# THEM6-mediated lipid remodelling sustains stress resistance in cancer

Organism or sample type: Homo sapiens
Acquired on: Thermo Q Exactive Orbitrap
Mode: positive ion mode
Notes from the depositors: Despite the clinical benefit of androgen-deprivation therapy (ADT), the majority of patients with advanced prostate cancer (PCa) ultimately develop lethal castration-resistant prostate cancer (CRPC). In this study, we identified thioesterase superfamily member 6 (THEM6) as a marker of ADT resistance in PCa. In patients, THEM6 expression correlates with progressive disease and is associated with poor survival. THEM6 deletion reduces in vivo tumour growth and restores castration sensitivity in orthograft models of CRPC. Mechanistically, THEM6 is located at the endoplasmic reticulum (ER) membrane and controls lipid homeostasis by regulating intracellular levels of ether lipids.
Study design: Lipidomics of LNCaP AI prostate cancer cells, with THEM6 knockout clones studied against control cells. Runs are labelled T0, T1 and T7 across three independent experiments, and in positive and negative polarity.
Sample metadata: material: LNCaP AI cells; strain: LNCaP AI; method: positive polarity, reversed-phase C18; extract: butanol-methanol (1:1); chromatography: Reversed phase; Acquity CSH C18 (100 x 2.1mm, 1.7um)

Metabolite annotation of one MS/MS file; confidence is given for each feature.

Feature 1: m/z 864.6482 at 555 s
strong (>30%): 184.074 [C5H15NO4P+]
medium (5-30%): 207.998 449.947 543.703
weak (<5%): 64.948 69.099 85.111 127.869 129.003 571.571
-> Fragments are those of a phosphatidylcholine. Mass fits PC 42:5, C50H90NO8P, as [M+H]+.

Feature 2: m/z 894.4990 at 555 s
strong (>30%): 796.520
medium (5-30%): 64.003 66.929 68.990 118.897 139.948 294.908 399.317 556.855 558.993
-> No confident match or formula.

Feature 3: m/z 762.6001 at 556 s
strong (>30%): 184.074 [C5H15NO4P+]
weak (<5%): 762.600 [C42H85NO8P+ (precursor)]
-> Likely formula C42H84NO8P ([M+H]+, ion C42H85NO8P+).

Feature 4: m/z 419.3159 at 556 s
strong (>30%): 71.086 [C5H11+] 85.101 [C6H13+] 149.023 [C8H5O3+]
medium (5-30%): 57.070 [C4H9+] 127.148 [C9H19+] 167.034 [C8H7O4+]
weak (<5%): 177.087 222.851 243.046 283.154
-> Formula only (level 4): ion C26H43O4+; adduct uncertain.

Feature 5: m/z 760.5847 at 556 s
strong (>30%): 184.073 [C5H15NO4P+]
weak (<5%): 86.096 185.077 760.585 [C42H83NO8P+ (precursor)]
-> Lipid PC 34:1 (C42H82NO8P, [M+H]+); chains and positions are not fixed.

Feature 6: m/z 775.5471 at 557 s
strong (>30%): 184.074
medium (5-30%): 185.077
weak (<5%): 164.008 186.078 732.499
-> Not annotated.

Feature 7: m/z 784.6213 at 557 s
strong (>30%): 184.073 [C5H15NO4P+]
-> The ion is best explained as C45H87NO7P+.

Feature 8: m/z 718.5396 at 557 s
strong (>30%): 184.073 [C5H15NO4P+] 577.519 [C37H69O4+]
medium (5-30%): 288.687 399.809 577.438 657.307
weak (<5%): 53.936 346.018
-> Ion formula C39H77NO8P+; adduct and structure open. Class: Glycerophospholipids.
